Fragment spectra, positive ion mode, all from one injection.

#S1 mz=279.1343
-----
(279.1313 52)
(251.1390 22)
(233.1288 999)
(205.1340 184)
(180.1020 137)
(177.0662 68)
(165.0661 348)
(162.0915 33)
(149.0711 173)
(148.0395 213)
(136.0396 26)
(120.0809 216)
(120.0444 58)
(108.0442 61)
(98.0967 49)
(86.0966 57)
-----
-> Composition C14H19N2O4+; not identified further. Likely class: Carboxylic acids and derivatives. Retention 2.5 min.

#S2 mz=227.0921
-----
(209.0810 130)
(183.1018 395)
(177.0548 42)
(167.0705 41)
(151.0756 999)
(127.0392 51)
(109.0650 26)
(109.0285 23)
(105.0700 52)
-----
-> Likely formula C11H14O5 ([M+H]+, ion C11H15O5+). Retention 2.5 min.
Chance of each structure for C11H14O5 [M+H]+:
- COC1=CC(=O)OC2(C)OCC(C)C(O)=C12, p=18%
- Sarracenin, COC(=O)C1=COC2OC3CC1C2C(C)O3, p=11%
- COC(=O)C1=COC2OC3OC(C)CC2C13, p=6%
- COC(=O)C1=COC(C)C2COC(=O)CC12, p=3%
- something else, p=62%

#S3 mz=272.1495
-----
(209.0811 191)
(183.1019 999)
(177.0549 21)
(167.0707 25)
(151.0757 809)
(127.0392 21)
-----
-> Composition C13H22NO5+; not identified further. Retention 2.5 min.

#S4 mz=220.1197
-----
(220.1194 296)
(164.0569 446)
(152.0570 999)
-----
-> Composition C10H14N5O+; not identified further. Retention 2.5 min.

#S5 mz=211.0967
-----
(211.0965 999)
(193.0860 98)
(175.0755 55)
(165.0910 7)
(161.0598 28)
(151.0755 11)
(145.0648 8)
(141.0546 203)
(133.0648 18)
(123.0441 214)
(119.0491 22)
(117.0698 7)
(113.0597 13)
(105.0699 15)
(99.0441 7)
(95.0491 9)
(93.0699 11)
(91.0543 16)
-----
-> Composition C11H15O4+; not identified further. Retention 2.5 min.

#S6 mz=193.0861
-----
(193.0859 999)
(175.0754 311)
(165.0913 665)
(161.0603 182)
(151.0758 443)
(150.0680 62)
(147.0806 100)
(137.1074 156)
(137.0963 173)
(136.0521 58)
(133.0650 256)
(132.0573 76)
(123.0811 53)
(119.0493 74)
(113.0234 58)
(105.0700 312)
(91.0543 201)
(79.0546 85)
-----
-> Composition C11H13O3+; not identified further. Retention 2.6 min.

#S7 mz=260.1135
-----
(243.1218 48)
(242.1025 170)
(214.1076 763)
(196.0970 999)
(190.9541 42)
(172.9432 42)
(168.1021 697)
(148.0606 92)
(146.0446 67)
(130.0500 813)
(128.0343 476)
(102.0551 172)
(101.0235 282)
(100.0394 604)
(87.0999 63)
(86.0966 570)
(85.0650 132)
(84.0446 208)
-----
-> Likely formula C11H17NO6 ([M+H]+, ion C11H18NO6+). Retention 2.6 min.
Chance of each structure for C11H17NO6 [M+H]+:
- CC(C)CC(NC(=O)C(=O)CCC(=O)O)C(=O)O (in silico), p=7%
- CCC(C)C(NC(=O)C(=O)CCC(=O)O)C(=O)O (in silico), p=4%
- something else, p=89%

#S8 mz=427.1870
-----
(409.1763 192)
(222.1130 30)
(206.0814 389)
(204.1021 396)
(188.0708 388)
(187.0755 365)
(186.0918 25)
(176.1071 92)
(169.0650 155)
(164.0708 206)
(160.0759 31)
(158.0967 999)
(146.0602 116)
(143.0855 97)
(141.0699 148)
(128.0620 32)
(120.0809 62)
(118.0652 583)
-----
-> Likely formula C23H26N2O6 ([M+H]+, ion C23H27N2O6+). Retention 2.6 min.

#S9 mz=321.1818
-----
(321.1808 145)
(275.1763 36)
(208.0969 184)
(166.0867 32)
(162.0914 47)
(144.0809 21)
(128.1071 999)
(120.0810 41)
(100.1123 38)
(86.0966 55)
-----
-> Likely formula C17H24N2O4 ([M+H]+, ion C17H25N2O4+). Retention 2.6 min.
Chance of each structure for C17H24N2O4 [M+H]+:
- CC(=O)NC(CC(C)C)C(=O)NC(Cc1ccccc1)C(=O)O, p=14%
- something else, p=86%

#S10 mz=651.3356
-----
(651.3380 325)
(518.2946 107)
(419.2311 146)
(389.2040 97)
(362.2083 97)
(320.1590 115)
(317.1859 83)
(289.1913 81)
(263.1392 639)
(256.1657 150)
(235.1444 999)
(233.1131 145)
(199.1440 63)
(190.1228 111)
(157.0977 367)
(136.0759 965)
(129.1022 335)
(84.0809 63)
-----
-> Likely formula C30H46N6O10 ([M+H]+, ion C30H47N6O10+). Retention 2.7 min.
Chance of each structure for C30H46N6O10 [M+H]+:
- CC(C)C(NC(=O)CNC(=O)C(NC(=O)C(NC(=O)C(N)Cc1ccc(O)cc1)C(C)C)C(C)C)C(=O)NC(CC(=O)O)C(=O)O (in silico), p=22%
- something else, p=78%

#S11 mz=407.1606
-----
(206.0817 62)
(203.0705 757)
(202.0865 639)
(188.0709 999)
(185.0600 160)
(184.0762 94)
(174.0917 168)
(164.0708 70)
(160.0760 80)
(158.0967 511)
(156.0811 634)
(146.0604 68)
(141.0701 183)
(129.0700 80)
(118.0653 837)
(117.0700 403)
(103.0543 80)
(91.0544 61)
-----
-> Composition C23H23N2O5+; not identified further. This ion alone may not settle the call. Retention 2.7 min.

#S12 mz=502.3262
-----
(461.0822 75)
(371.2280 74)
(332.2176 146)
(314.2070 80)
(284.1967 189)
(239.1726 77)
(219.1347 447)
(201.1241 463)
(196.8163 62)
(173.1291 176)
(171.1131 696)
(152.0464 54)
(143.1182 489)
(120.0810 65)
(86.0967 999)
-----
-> Likely formula C23H43N5O7 ([M+H]+, ion C23H44N5O7+). Retention 2.7 min.

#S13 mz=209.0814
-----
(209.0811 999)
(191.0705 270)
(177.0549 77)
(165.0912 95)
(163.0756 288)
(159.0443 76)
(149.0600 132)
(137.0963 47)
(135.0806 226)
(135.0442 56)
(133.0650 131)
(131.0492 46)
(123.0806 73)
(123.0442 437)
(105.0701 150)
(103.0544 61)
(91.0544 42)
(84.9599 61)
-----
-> Composition C11H13O4+; not identified further. Retention 2.7 min.

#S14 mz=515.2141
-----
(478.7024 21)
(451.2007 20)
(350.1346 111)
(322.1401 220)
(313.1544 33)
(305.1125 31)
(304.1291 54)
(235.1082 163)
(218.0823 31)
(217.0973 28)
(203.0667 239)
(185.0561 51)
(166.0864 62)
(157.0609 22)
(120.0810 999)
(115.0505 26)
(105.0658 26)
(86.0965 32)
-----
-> Likely formula C25H30N4O8 ([M+H]+, ion C25H31N4O8+). Retention 2.7 min.
Chance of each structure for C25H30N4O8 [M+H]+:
- NC(CO)C(=O)NC(CC(=O)O)C(=O)NC(Cc1ccccc1)C(=O)NC(Cc1ccccc1)C(=O)O (in silico), p=23%
- something else, p=77%

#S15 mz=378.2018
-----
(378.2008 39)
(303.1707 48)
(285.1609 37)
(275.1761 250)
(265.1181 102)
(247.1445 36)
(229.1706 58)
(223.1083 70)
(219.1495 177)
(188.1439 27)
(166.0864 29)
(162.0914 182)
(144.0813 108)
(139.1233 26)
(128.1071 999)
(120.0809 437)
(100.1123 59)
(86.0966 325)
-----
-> Likely formula C19H27N3O5 ([M+H]+, ion C19H28N3O5+). Retention 2.7 min.

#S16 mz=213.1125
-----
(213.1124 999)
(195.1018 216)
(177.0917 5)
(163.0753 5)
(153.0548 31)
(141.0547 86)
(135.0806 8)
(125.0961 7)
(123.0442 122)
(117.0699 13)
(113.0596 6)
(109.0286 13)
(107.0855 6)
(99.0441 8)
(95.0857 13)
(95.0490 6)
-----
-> Likely formula C11H16O4 ([M+H]+, ion C11H17O4+). Retention 2.7 min.
Chance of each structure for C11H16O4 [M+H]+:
- 5-(1-hydroxybutyl)-4-methoxy-6-methyl-2H-pyran-2-one, CCCC(O)c1c(OC)cc(=O)oc1C, p=24%
- CCCC(O)Cc1cc(OC)cc(=O)o1 (in silico), p=4%
- something else, p=72%

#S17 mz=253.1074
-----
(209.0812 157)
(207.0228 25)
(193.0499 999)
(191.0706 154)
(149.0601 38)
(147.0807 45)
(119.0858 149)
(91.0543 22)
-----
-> Likely formula C13H16O5 ([M+H]+, ion C13H17O5+). Retention 2.8 min.
Chance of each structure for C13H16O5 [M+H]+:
- 4-(3-hydroxybutanoyl)-3-methoxy-5-methylbenzoic acid, COc1cc(C(=O)O)cc(C)c1C(=O)CC(C)O, p=50%
- Pyrenochaetic acid E, COc1cc(C(=O)O)cc(C)c1C(=O)CCCO, p=3%
- something else, p=47%

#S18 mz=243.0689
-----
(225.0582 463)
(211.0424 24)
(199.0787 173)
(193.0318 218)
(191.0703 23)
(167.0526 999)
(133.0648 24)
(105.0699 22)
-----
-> Likely formula C11H14O4S ([M+H]+, ion C11H15O4S+). Retention 2.9 min.
Chance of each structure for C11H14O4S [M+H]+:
- COC(=CC(=O)O)C1=C(C)SC(C)CC1=O, p=44%
- COC(=CC(=O)O)C1=C(C)SC(=O)CC1C, p=18%
- 3,4-diethyl-5-methoxycarbonylthiophene-2-carboxylic acid, CCc1c(C(=O)O)sc(C(=O)OC)c1CC, p=3%
- something else, p=35%

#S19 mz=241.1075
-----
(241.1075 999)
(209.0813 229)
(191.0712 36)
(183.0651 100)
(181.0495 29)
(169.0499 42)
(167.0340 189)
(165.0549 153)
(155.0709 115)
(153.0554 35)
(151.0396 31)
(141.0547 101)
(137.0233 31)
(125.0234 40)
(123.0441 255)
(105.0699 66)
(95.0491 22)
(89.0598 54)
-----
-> Likely formula C12H16O5 ([M+H]+, ion C12H17O5+). Retention 2.9 min.
Chance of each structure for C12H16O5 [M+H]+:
- Pyrenocine E, COc1cc(=O)oc(C)c1C(=O)CC(C)OC, p=10%
- 5-methoxycochlione B, COC1C2=C(OC(C)(C)CC2=O)C2OC2C1O, p=6%
- something else, p=84%

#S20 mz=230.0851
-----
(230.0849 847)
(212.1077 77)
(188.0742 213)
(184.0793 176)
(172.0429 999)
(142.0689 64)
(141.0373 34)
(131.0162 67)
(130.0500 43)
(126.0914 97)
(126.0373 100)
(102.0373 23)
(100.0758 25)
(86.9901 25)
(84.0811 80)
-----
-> Tentative composition C10H16NO3S+. Retention 3.0 min.

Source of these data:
Organism: Bacillus subtilis
Mass spectrometer: Q Exactive
Study: Bacillus-Fungus interaction IV
Accession: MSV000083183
